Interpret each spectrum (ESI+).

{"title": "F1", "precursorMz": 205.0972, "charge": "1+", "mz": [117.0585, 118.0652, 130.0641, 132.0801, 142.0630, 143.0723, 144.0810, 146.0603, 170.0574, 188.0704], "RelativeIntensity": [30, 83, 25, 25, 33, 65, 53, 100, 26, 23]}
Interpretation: Fragment formulas: 146.0603 C9H8NO+, 144.0810 C10H10N+, 130.0641 C9H8N+, 118.0652 C8H8N+. [M+H]+, C11H12N2O2, NC(Cc1c[nH]c2ccccc12)C(=O)O, Tryptophan [level 2]. RT = 46 s

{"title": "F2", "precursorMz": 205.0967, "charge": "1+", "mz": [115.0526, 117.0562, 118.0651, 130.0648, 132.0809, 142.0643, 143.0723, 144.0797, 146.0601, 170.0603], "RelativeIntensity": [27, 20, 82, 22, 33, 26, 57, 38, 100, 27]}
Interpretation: Peaks explained: 146.0601 C9H8NO+, 144.0797 C10H10N+, 118.0651 C8H8N+. Putatively Tryptophan (C11H12N2O2, [M+H]+): NC(Cc1c[nH]c2ccccc12)C(=O)O. Belongs to Organoheterocyclic compounds / Indoles and derivatives. RT = 52 s

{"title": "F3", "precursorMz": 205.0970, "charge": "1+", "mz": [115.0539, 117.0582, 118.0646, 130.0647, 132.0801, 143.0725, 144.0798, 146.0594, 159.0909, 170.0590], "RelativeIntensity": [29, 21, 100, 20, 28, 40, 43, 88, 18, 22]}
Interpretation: Tryptophan, C11H12N2O2, [M+H]+, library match (level 2). SMILES NC(Cc1c[nH]c2ccccc12)C(=O)O Isomers are not excluded. Belongs to Indoles and derivatives. RT = 60 s

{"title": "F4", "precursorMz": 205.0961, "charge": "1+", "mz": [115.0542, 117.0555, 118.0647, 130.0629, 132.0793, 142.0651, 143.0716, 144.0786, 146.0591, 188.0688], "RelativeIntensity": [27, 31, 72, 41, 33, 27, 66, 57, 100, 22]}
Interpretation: Peaks explained: 146.0591 C9H8NO+, 132.0793 C9H10N+, 118.0647 C8H8N+. Formula C11H12N2O2, ion [M+H]+. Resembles Tryptophan (NC(Cc1c[nH]c2ccccc12)C(=O)O) but not peak for peak; possibly an isomer. Compound class: Organoheterocyclic compounds / Indoles and derivatives. RT = 63 s

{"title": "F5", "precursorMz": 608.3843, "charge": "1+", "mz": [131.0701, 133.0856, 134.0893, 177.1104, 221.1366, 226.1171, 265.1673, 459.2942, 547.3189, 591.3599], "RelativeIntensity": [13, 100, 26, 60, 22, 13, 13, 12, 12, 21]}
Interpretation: Best structure, with high confidence: HO-PEG13-OH, OCCOCCOCCOCCOCCOCCOCCOCCOCCOCCOCCOCCOCCO (C26H54O14, [M+NH4]+). Class: Organooxygen compounds. RT = 236 s.
Possible structures for C26H54O14 [M+NH4]+ (probability): HO-PEG13-OH, OCCOCCOCCOCCOCCOCCOCCOCCOCCOCCOCCOCCOCCO (1.00); none of these (0.00)

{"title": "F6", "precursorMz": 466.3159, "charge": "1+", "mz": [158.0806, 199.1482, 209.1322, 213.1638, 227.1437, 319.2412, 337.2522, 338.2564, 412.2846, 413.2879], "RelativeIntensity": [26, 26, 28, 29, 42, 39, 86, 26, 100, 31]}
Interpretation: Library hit: glycocholic acid; C26H43NO6; [M+H]+; CC(CCC(=O)NCC(=O)O)C1CCC2C3C(O)CC4CC(O)CCC4(C)C3CC(O)C12C. Stereochemistry is not determined. Compound class: Lipids and lipid-like molecules / Steroids and steroid derivatives. RT = 376 s

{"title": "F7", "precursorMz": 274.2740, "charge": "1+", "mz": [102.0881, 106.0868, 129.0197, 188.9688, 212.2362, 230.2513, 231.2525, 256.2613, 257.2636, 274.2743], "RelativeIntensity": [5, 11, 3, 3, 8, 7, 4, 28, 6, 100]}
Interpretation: C16H36NO2+; most likely C16H35NO2 as [M+H]+. No structure assigned. RT = 418 s.
Possible structures (probability): Lauryldiethanolamine, CCCCCCCCCCCCN(CCO)CCO as [M+H]+ (0.11); Palmitic acid, CCCCCCCCCCCCCCCC(=O)O as [M+NH4]+ (0.08); none of these (0.81)

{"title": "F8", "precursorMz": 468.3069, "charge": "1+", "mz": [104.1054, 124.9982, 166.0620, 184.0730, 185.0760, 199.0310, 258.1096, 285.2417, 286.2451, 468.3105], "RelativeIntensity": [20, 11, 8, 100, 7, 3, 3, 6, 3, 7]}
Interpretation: [M+H]+ of LPC 14:0, C22H46NO7P (rule-based lipid annotation). Branching and the place of the chain on the backbone are not determined. RT = 481 s

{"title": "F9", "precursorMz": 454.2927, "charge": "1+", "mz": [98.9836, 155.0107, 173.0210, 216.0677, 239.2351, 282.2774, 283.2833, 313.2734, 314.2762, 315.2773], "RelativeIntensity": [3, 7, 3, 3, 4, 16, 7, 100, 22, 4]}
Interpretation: Main product ions: 313.2734 C19H37O3+, 282.2774 C18H36NO+, 239.2351 C16H31O+, 155.0107 C3H8O5P+. Level 3: LPE 16:0 | C21H44NO7P | [M+H]+. Branching and the place of the chain on the backbone are not determined. RT = 524 s

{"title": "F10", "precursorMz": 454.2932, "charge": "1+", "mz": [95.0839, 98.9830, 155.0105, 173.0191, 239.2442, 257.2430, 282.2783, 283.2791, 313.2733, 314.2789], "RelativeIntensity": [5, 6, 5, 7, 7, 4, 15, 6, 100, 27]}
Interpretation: Fragment formulas: 313.2733 C19H37O3+, 282.2783 C18H36NO+, 173.0191 C3H10O6P+, 155.0105 C3H8O5P+, 98.9830 H4O4P+, 95.0839 C7H11+. Fragments are those of a lysophosphatidylethanolamine. Mass fits LPE 16:0, C21H44NO7P, as [M+H]+. The spectrum gives chain length, not branching or attachment site. RT = 526 s

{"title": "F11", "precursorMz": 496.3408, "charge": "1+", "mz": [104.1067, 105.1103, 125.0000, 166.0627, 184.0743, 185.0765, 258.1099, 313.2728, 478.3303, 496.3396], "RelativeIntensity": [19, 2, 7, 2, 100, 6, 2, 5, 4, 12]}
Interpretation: Fragments are those of a lysophosphatidylcholine. Mass fits LPC 16:0, C24H50NO7P, as [M+H]+. Branching and the place of the chain on the backbone are not determined. RT = 528 s

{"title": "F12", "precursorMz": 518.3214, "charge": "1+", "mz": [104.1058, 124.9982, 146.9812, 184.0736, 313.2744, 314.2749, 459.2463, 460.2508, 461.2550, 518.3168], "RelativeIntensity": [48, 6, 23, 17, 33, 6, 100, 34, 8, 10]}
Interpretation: Peaks explained: 459.2463 C21H41NaO7P+, 313.2744 C19H37O3+, 146.9812 C2H5NaO4P+, 104.1058 C5H14NO+. [M+Na]+ of LPC 16:0, C24H50NO7P. RT = 528 s

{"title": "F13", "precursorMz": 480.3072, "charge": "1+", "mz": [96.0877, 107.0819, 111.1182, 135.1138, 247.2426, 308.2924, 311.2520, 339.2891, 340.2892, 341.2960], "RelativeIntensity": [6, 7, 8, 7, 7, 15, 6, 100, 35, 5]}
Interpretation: [M+H]+ of LPE 18:1, C23H46NO7P (rule-based lipid annotation). The chain is known only by its carbons and double bonds. RT = 531 s

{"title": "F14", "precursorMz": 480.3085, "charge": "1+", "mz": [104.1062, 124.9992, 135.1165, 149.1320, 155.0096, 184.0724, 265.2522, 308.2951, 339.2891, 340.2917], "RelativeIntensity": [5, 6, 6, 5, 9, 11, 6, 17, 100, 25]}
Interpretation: The ion is C23H47NO7P+. Class: Glycerophospholipids. RT = 539 s

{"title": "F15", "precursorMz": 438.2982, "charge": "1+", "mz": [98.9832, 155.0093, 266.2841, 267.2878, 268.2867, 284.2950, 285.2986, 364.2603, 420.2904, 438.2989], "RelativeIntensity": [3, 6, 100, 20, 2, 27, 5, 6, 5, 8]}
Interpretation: LPE O-16:1, C21H44NO6P, [M+H]+ (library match). The chain is known only by its carbons and double bonds. Belongs to ether lysophosphatidylethanolamine. RT = 540 s

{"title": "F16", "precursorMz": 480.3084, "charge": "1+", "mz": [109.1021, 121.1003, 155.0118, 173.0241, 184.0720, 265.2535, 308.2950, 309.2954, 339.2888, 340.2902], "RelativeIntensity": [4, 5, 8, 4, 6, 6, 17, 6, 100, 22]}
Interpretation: The ion is C23H47NO7P+. Class: Glycerophospholipids. RT = 541 s

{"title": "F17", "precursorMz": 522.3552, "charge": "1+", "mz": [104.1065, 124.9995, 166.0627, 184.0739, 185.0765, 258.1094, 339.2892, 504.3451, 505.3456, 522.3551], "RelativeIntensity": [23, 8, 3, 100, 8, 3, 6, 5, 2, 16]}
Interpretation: Fragments are those of a lysophosphatidylcholine. Mass fits LPC 18:1, C26H52NO7P, as [M+H]+. The chain is known only by its carbons and double bonds. RT = 542 s

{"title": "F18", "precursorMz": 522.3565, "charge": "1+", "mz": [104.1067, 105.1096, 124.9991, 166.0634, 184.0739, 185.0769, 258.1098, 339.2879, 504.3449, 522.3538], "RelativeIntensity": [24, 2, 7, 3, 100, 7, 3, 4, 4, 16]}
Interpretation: Assigned ions: 504.3449 C26H51NO6P+, 124.9991 C2H6O4P+, 104.1067 C5H14NO+. Lipid: LPC 18:1 (C26H52NO7P, [M+H]+). RT = 544 s

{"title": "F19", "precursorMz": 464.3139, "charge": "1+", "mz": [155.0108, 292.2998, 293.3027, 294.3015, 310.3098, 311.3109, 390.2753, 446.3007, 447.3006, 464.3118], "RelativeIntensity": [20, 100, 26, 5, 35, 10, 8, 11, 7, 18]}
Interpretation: C23H46NO6P, [M+H]+: LPE O-18:2 or an isomer (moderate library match). Double-bond position and branching are not determined. RT = 553 s

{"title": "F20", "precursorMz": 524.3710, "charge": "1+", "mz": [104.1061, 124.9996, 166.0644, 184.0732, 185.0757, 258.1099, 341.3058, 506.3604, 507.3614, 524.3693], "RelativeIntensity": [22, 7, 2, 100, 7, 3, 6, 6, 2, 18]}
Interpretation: Peaks explained: 184.0732 C5H15NO4P+, 124.9996 C2H6O4P+, 104.1061 C5H14NO+. Lipid: LPC 18:0 (C26H54NO7P, [M+H]+). The spectrum gives chain length, not branching or attachment site. RT = 576 s

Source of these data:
Source: Homo sapiens
Mass spectrometer: maXis
Study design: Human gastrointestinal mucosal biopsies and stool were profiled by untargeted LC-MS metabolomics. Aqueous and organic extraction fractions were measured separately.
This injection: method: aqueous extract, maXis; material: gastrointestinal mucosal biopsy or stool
Dataset: Human dataset
